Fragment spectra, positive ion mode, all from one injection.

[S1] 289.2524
{"peaks": [[289.2524,33,"C20H33O+ precursor"],[273.1483,6],[271.2419,11,"C20H31+"],[215.1800,6,"C16H23+"],[177.0551,8],[175.1483,6,"C13H19+"],[163.1482,7,"C12H19+"],[161.1326,11,"C12H17+"],[159.1168,10,"C12H15+"],[151.1115,11,"C10H15O+"],[149.1326,12,"C11H17+"],[147.1167,14,"C11H15+"],[145.1010,5,"C11H13+"],[137.0602,7],[135.1168,12,"C10H15+"],[133.1012,18,"C10H13+"],[123.1170,64,"C9H15+"],[121.1013,22,"C9H13+"],[119.0857,19,"C9H11+"],[109.1015,35,"C8H13+"],[109.0649,8,"C7H9O+"],[107.0859,42,"C8H11+"],[105.0703,22,"C8H9+"],[97.0653,8,"C6H9O+"],[95.0860,48,"C7H11+"],[95.0497,14,"C6H7O+"],[93.0704,62,"C7H9+"],[91.0547,18,"C7H7+"],[84.0450,22],[83.0863,8,"C6H11+"],[81.0705,100,"C6H9+"],[79.0549,19,"C6H7+"],[69.0707,46,"C5H9+"],[67.0551,28,"C5H7+"],[57.0708,6,"C4H9+"],[55.0551,16,"C4H7+"]]}
Interpretation: Composition C20H33O+; not identified further. CE 27.5.

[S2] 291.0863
{"peaks": [[291.0849,5,"C15H15O6+ precursor"],[207.0650,6,"C11H11O4+"],[189.0547,2,"C11H9O3+"],[179.0700,3,"C10H11O3+"],[165.0548,13,"C9H9O3+"],[163.0388,2,"C9H7O3+"],[161.0598,9,"C10H9O2+"],[151.0392,2,"C8H7O3+"],[147.0441,24,"C9H7O2+"],[143.0493,2,"C10H7O+"],[139.0390,100,"C7H7O3+"],[123.0443,68,"C7H7O2+"],[119.0496,8,"C8H7O+"],[111.0445,3,"C6H7O2+"],[95.0498,3,"C6H7O+"],[91.0548,2,"C7H7+"],[67.0549,2,"C5H7+"]]}
Interpretation: Neutral formula C15H14O6 ([M+H]+); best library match epicatechin, SMILES Oc1cc(O)c2c(c1)OC(c1ccc(O)c(O)c1)C(O)C2. The spectrum does not separate it from 3`,4,4`,5,7-Pentahydroxyflavan (Oc1cc(O)c2c(c1)OC(c1ccc(O)c(O)c1)CC2O). CE 27.5.

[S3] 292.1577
{"peaks": [[274.1469,7,"C13H24NO3S+"],[248.1643,7],[246.1855,5],[185.0995,61,"C10H17OS+"],[178.1226,3],[177.0547,4],[175.1117,16,"C12H15O+"],[159.0839,28,"C8H15OS+"],[153.1272,4,"C10H17O+"],[147.1168,11,"C11H15+"],[133.1013,100,"C10H13+"],[131.0856,56,"C10H11+"],[129.0701,4],[127.1120,4],[122.0272,16,"C3H8NO2S+"],[119.0855,5,"C9H11+"],[118.0865,29,"C5H12NO2+"],[109.1015,4,"C8H13+"],[105.0703,52,"C8H9+"],[105.0010,4],[99.0809,12,"C6H11O+"],[93.0704,5,"C7H9+"],[91.0548,38,"C7H7+"],[89.0061,4,"C3H5OS+"],[86.0970,3],[83.0498,4],[81.0706,5,"C6H9+"],[79.0549,7,"C6H7+"],[76.0223,4,"C2H6NS+"],[72.0815,44,"C4H10N+"],[71.0863,16,"C5H11+"],[70.0658,3],[69.0707,3],[67.0550,6,"C5H7+"],[61.0116,3],[55.0551,12,"C4H7+"]]}
Interpretation: Ion C13H26NO4S+; neutral C13H25NO4S, RDBE 2; structure open. CE 27.5.

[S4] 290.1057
{"peaks": [[290.1060,21,"C12H20NO5S+ precursor"],[272.0951,19,"C12H18NO4S+"],[244.1006,17,"C11H18NO3S+"],[226.0896,28,"C11H16NO2S+"],[202.0896,100,"C9H16NO2S+"],[198.0947,4],[185.0628,2],[159.0476,33,"C7H11O2S+"],[156.0843,27,"C8H14NS+"],[132.0115,48,"C4H6NO2S+"],[131.0159,2],[129.1023,4],[123.0807,3],[122.0962,2],[120.0810,4,"C8H10N+"],[113.0423,12,"C6H9S+"],[105.0701,3],[98.0969,11,"C6H12N+"],[95.0861,3],[88.0398,3],[87.0269,12,"C4H7S+"],[86.9905,3],[86.0971,4,"C5H12N+"],[86.0065,39,"C3H4NS+"],[85.0113,13,"C4H5S+"],[84.0815,6,"C5H10N+"],[84.0444,2],[81.0706,8,"C6H9+"],[79.0549,6,"C6H7+"],[76.0223,4],[74.0067,4],[72.0815,8,"C4H10N+"],[70.0659,6,"C4H8N+"],[58.9958,7,"C2H3S+"],[56.0498,5,"C3H6N+"],[55.0551,4]]}
Interpretation: Ion C12H20NO5S+, likely [M+H]+ of C12H19NO5S; structure open. Class: Carboxylic acids and derivatives. CE 27.5.

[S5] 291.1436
{"peaks": [[227.1276,2],[187.1331,10,"C10H19O3+"],[169.1224,5,"C10H17O2+"],[159.1383,5,"C9H19O2+"],[151.1119,31,"C10H15O+"],[147.0439,2],[141.1274,26,"C9H17O+"],[133.1013,17,"C10H13+"],[128.1434,2],[123.1170,62,"C9H15+"],[109.1015,10,"C8H13+"],[109.0652,5,"C7H9O+"],[107.0861,7,"C8H11+"],[105.0703,11,"C8H9+"],[105.0188,5,"C3H5O4+"],[97.1017,3],[95.0859,7,"C7H11+"],[95.0497,3],[93.0703,8,"C7H9+"],[91.0548,9,"C7H7+"],[87.0082,18,"C3H3O3+"],[85.0654,10,"C5H9O+"],[84.0817,2],[84.0448,3],[83.0858,3],[83.0497,4],[81.0705,100,"C6H9+"],[79.0549,9,"C6H7+"],[71.0500,6,"C4H7O+"],[70.0658,3],[69.0706,9,"C5H9+"],[67.0551,47,"C5H7+"],[57.0707,3],[55.0551,15,"C4H7+"]]}
Interpretation: Ion C13H23O7+, likely [M+H]+ of C13H22O7; structure open. CE 27.5.

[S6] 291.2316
{"peaks": [[291.2315,62,"C19H31O2+ precursor"],[259.2050,7],[241.1945,5,"C18H25+"],[185.1325,5],[175.1479,6,"C13H19+"],[171.1168,5],[163.1485,10,"C12H19+"],[163.1120,4,"C11H15O+"],[161.1324,7,"C12H17+"],[159.1166,5,"C12H15+"],[149.1326,37,"C11H17+"],[149.0957,4,"C10H13O+"],[147.1169,10,"C11H15+"],[145.1010,6,"C11H13+"],[143.0854,3],[135.1169,54,"C10H15+"],[133.1012,14,"C10H13+"],[131.0853,6,"C10H11+"],[123.1170,3],[121.1014,53,"C9H13+"],[119.0856,14,"C9H11+"],[109.1016,14,"C8H13+"],[107.0859,56,"C8H11+"],[105.0704,20,"C8H9+"],[97.0650,4],[95.0861,34,"C7H11+"],[95.0496,8,"C6H7O+"],[93.0704,100,"C7H9+"],[91.0547,29,"C7H7+"],[83.0860,7,"C6H11+"],[81.0705,47,"C6H9+"],[79.0549,74,"C6H7+"],[69.0706,16,"C5H9+"],[67.0550,39,"C5H7+"],[55.0551,18,"C4H7+"],[53.0393,5,"C4H5+"]]}
Interpretation: Composition C19H31O2+; not identified further. CE 27.5.

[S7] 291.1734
{"peaks": [[291.1731,18,"C13H27N2O3S+ precursor"],[274.1072,3],[273.1227,3],[177.0549,2],[137.0596,3],[132.0842,100,"C6H14NS+"],[123.0443,2],[86.0971,3],[84.0814,85,"C5H10N+"],[84.0450,2],[70.0660,2],[61.0115,15,"C2H5S+"]]}
Interpretation: Ion C13H27N2O3S+, likely [M+H]+ of C13H26N2O3S; structure open. CE 27.5.

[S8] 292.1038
{"peaks": [[260.0778,58,"C11H10N5O3+"],[228.0515,12,"C10H6N5O2+"],[216.0883,3],[192.0766,30,"C9H10N3O2+"],[184.0620,5,"C9H6N5+"],[174.0663,3],[160.0505,100,"C8H6N3O+"],[159.0428,3],[132.0555,2],[57.0456,3]]}
Interpretation: Ion C12H14N5O4+, likely [M+H]+ of C12H13N5O4; structure open. Class: Benzimidazoles. CE 27.5.
Chance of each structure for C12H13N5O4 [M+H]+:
COC(=O)NC(=N)n1c(NC(=O)OC)nc2ccccc21 (in silico), p=0.17
other, p=0.83

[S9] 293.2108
{"peaks": [[293.2118,11,"C18H29O3+ precursor"],[275.2006,100,"C18H27O2+"],[257.1904,23,"C18H25O+"],[229.1950,7,"C17H25+"],[189.1123,27],[159.1171,11,"C12H15+"],[153.0907,8,"C9H13O2+"],[149.0962,92,"C10H13O+"],[147.1172,15,"C11H15+"],[145.1003,11],[135.1164,6,"C10H15+"],[135.0801,7,"C9H11O+"],[133.1011,20,"C10H13+"],[131.0858,11,"C10H11+"],[125.0964,29,"C8H13O+"],[123.1171,9,"C9H15+"],[121.1014,15,"C9H13+"],[119.0859,20,"C9H11+"],[117.0703,8,"C9H9+"],[109.1015,17,"C8H13+"],[107.0859,58,"C8H11+"],[107.0495,36,"C7H7O+"],[105.0703,27,"C8H9+"],[97.1017,32,"C7H13+"],[95.0860,11,"C7H11+"],[95.0497,6,"C6H7O+"],[93.0703,32,"C7H9+"],[91.0548,25,"C7H7+"],[83.0862,18,"C6H11+"],[83.0499,13,"C5H7O+"],[81.0705,28,"C6H9+"],[79.0549,79,"C6H7+"],[69.0707,11,"C5H9+"],[67.0550,35,"C5H7+"],[55.0551,45,"C4H7+"],[55.0185,9,"C3H3O+"]]}
Interpretation: Composition C18H29O3+; not identified further. CE 27.5.

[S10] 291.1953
{"peaks": [[291.1952,54,"C18H27O3+ precursor"],[273.1838,6],[233.1536,34,"C15H21O2+"],[215.1440,5,"C15H19O+"],[207.1379,64,"C13H19O2+"],[197.1172,13,"C11H17O3+"],[191.1431,12,"C13H19O+"],[189.1273,27,"C13H17O+"],[173.1328,7,"C13H17+"],[161.0962,5,"C11H13O+"],[151.0754,100,"C9H11O2+"],[149.0962,9,"C10H13O+"],[147.1169,6,"C11H15+"],[145.1011,5,"C11H13+"],[135.0803,7,"C9H11O+"],[133.1013,9,"C10H13+"],[131.0860,6,"C10H11+"],[123.0806,35,"C8H11O+"],[121.1010,6,"C9H13+"],[119.0859,9,"C9H11+"],[111.0808,38,"C7H11O+"],[109.1018,5,"C8H13+"],[109.0650,7,"C7H9O+"],[107.0859,12,"C8H11+"],[107.0495,14,"C7H7O+"],[105.0703,10,"C8H9+"],[97.0650,6,"C6H9O+"],[95.0860,16,"C7H11+"],[95.0497,6,"C6H7O+"],[93.0704,16,"C7H9+"],[91.0548,7,"C7H7+"],[83.0862,10,"C6H11+"],[81.0705,10,"C6H9+"],[79.0549,10,"C6H7+"],[67.0550,7,"C5H7+"],[55.0551,8,"C4H7+"]]}
Interpretation: Composition C18H27O3+; not identified further. CE 27.5.

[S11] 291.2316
{"peaks": [[291.2317,72,"C19H31O2+ precursor"],[259.2059,9,"C18H27O+"],[241.1947,7,"C18H25+"],[185.1321,4],[177.1273,5,"C12H17O+"],[175.1480,6,"C13H19+"],[171.1170,5],[163.1482,12,"C12H19+"],[163.1116,4,"C11H15O+"],[161.1326,9,"C12H17+"],[159.1168,5,"C12H15+"],[149.1324,40,"C11H17+"],[149.0959,4],[147.1168,10,"C11H15+"],[145.1011,7,"C11H13+"],[135.1169,60,"C10H15+"],[133.1013,14,"C10H13+"],[131.0856,7,"C10H11+"],[123.1170,4,"C9H15+"],[121.1014,45,"C9H13+"],[119.0857,15,"C9H11+"],[109.1015,14,"C8H13+"],[107.0859,61,"C8H11+"],[105.0703,16,"C8H9+"],[97.1017,5,"C7H13+"],[95.0860,35,"C7H11+"],[95.0496,7,"C6H7O+"],[93.0704,100,"C7H9+"],[91.0547,25,"C7H7+"],[83.0861,10,"C6H11+"],[81.0705,45,"C6H9+"],[79.0549,71,"C6H7+"],[69.0706,15,"C5H9+"],[67.0550,39,"C5H7+"],[55.0551,18,"C4H7+"],[53.0394,6,"C4H5+"]]}
Interpretation: Composition C19H31O2+; not identified further. CE 27.5.

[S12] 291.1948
{"peaks": [[291.1954,100,"C18H27O3+ precursor"],[273.1846,64,"C18H25O2+"],[255.1735,12],[207.1373,12,"C13H19O2+"],[157.1014,10,"C12H13+"],[151.0753,16,"C9H11O2+"],[147.0804,35,"C10H11O+"],[145.1012,26,"C11H13+"],[143.0854,11,"C11H11+"],[135.0805,49,"C9H11O+"],[133.1011,11,"C10H13+"],[131.0857,25,"C10H11+"],[125.0959,15,"C8H13O+"],[123.0806,10,"C8H11O+"],[121.1011,11,"C9H13+"],[121.0651,17,"C8H9O+"],[119.0857,50,"C9H11+"],[117.0701,28,"C9H9+"],[109.1014,14,"C8H13+"],[107.0859,22,"C8H11+"],[107.0494,27,"C7H7O+"],[105.0704,27,"C8H9+"],[97.1016,20,"C7H13+"],[95.0860,25,"C7H11+"],[95.0498,20,"C6H7O+"],[93.0704,27,"C7H9+"],[91.0547,50,"C7H7+"],[83.0862,13,"C6H11+"],[83.0497,26,"C5H7O+"],[81.0705,50,"C6H9+"],[79.0549,53,"C6H7+"],[69.0706,16,"C5H9+"],[69.0342,13,"C4H5O+"],[67.0551,32,"C5H7+"],[55.0551,35,"C4H7+"],[55.0187,11,"C3H3O+"]]}
Interpretation: Composition C18H27O3+; not identified further. CE 27.5.

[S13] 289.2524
{"peaks": [[289.2525,22,"C20H33O+ precursor"],[271.2422,11,"C20H31+"],[215.1793,4,"C16H23+"],[195.1747,8,"C13H23O+"],[175.1482,4],[163.1479,4],[161.1325,6,"C12H17+"],[159.1169,7,"C12H15+"],[149.1326,8,"C11H17+"],[147.1172,6,"C11H15+"],[145.1013,5,"C11H13+"],[135.1170,7,"C10H15+"],[133.1013,7,"C10H13+"],[123.1170,10,"C9H15+"],[121.1015,20,"C9H13+"],[119.0859,12,"C9H11+"],[111.0807,4],[109.1016,13,"C8H13+"],[109.0656,3],[107.0860,22,"C8H11+"],[105.0704,11,"C8H9+"],[97.1018,3],[95.0860,24,"C7H11+"],[95.0497,20,"C6H7O+"],[93.0704,100,"C7H9+"],[91.0548,15,"C7H7+"],[84.0449,3],[83.0861,6,"C6H11+"],[81.0706,36,"C6H9+"],[79.0549,8,"C6H7+"],[69.0707,19,"C5H9+"],[67.0550,9,"C5H7+"],[57.0708,4],[57.0342,3],[55.0551,7,"C4H7+"],[53.0394,4]]}
Interpretation: Composition C20H33O+; not identified further. Class: Prenol lipids. CE 27.5.

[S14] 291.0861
{"peaks": [[291.0862,5,"C15H15O6+ precursor"],[207.0651,7,"C11H11O4+"],[179.0704,3,"C10H11O3+"],[165.0547,13,"C9H9O3+"],[161.0597,8,"C10H9O2+"],[151.0391,2,"C8H7O3+"],[147.0441,22,"C9H7O2+"],[143.0491,3,"C10H7O+"],[139.0390,100,"C7H7O3+"],[123.0442,66,"C7H7O2+"],[119.0495,6,"C8H7O+"],[111.0446,3,"C6H7O2+"],[95.0495,3,"C6H7O+"]]}
Interpretation: epicatechin, C15H14O6, [M+H]+, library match (level 2). SMILES Oc1cc(O)c2c(c1)OC(c1ccc(O)c(O)c1)C(O)C2 The spectrum does not separate it from 3`,4,4`,5,7-Pentahydroxyflavan (Oc1cc(O)c2c(c1)OC(c1ccc(O)c(O)c1)CC2O). CE 27.5.

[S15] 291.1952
{"peaks": [[291.1953,97,"C18H27O3+ precursor"],[273.1847,41,"C18H25O2+"],[249.1478,10],[207.1379,64],[197.1170,14],[189.1275,26],[157.1010,12,"C12H13+"],[151.0753,100],[147.0804,17,"C10H11O+"],[145.1009,30,"C11H13+"],[143.0858,12,"C11H11+"],[135.0802,15,"C9H11O+"],[133.1015,13,"C10H13+"],[131.0857,22,"C10H11+"],[123.0806,36,"C8H11O+"],[121.1013,15,"C9H13+"],[121.0649,14,"C8H9O+"],[119.0857,44,"C9H11+"],[117.0701,23,"C9H9+"],[111.0807,57,"C7H11O+"],[109.1014,14,"C8H13+"],[107.0857,20,"C8H11+"],[107.0493,12,"C7H7O+"],[105.0702,32,"C8H9+"],[97.1015,11,"C7H13+"],[95.0860,38,"C7H11+"],[95.0496,15,"C6H7O+"],[93.0704,43,"C7H9+"],[91.0547,34,"C7H7+"],[83.0863,15,"C6H11+"],[81.0704,51,"C6H9+"],[79.0549,38,"C6H7+"],[69.0707,19,"C5H9+"],[67.0551,24,"C5H7+"],[55.0551,31,"C4H7+"],[55.0187,11,"C3H3O+"]]}
Interpretation: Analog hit: FA 18:3;O2 | [M+H-H2O]+ | delta -2.0157 | -H2. That gives C18H27O3+. The link is tentative. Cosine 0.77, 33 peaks. CE 27.5.

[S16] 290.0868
{"peaks": [[290.0867,14,"C11H16NO8+ precursor"],[273.1487,5],[272.0764,4],[204.0861,3],[189.0396,5,"C7H9O6+"],[186.0758,3],[168.0657,10,"C8H10NO3+"],[147.0289,3],[137.0598,9,"C8H9O2+"],[129.0182,5,"C5H5O4+"],[127.0390,3],[126.0552,23,"C6H8NO2+"],[109.1015,2],[109.0288,4,"C6H5O2+"],[108.0447,3],[105.0186,3],[103.0394,15,"C4H7O3+"],[98.0606,5,"C5H8NO+"],[97.0288,4],[96.0449,2],[95.0860,2],[93.0705,2],[91.0549,3],[87.0083,6,"C3H3O3+"],[85.0290,15,"C4H5O2+"],[84.0450,100,"C4H6NO+"],[81.0706,3],[81.0341,4],[79.0549,2],[73.0293,3],[69.0707,4,"C5H9+"],[69.0342,3],[68.9979,4,"C3HO2+"],[67.0551,7,"C5H7+"],[61.0293,4],[57.0343,2]]}
Interpretation: Composition C11H16NO8+; not identified further. CE 27.5.

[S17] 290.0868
{"peaks": [[290.0867,16,"C11H16NO8+ precursor"],[272.0756,3],[246.1498,4],[204.0867,3],[189.0390,5,"C7H9O6+"],[186.0764,2],[177.0784,6],[171.0288,2],[168.0657,11,"C8H10NO3+"],[147.0286,3],[129.0184,5,"C5H5O4+"],[127.0390,4],[126.0552,28,"C6H8NO2+"],[120.0810,7,"C8H10N+"],[109.0287,5,"C6H5O2+"],[108.0448,3],[105.0187,4],[103.0394,15,"C4H7O3+"],[98.0607,5,"C5H8NO+"],[97.0290,4],[96.0449,2],[87.0083,6,"C3H3O3+"],[86.0970,5,"C5H12N+"],[85.0290,16,"C4H5O2+"],[84.0813,4,"C5H10N+"],[84.0450,100,"C4H6NO+"],[81.0343,4],[73.0291,2],[72.0815,3],[70.0658,4,"C4H8N+"],[69.0342,2],[68.9979,4],[61.0292,4,"C2H5O2+"],[60.0452,3],[57.0343,3],[56.0504,4]]}
Interpretation: Composition C11H16NO8+; not identified further. CE 27.5.

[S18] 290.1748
{"peaks": [[290.1759,6,"C17H24NO3+ precursor"],[244.1224,3],[242.2477,11],[226.1113,3],[138.0549,100,"C7H8NO2+"],[135.1169,3],[118.0863,2],[111.0444,11,"C6H7O2+"],[110.0604,22,"C6H8NO+"],[107.0857,3],[97.0651,2],[93.0705,3],[88.0763,10,"C4H10NO+"],[82.0657,3],[79.0547,2],[74.0609,2],[69.0706,4,"C5H9+"],[67.0551,7,"C5H7+"],[57.0708,2],[56.0504,3]]}
Interpretation: Composition C17H24NO3+; not identified further. CE 27.5.

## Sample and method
Species named by the depositors: Portulaca oleracea
MS platform: Q Exactive
Project: Reference metabolome of Portulaca oleracea, several tissues, redundant spectra removed
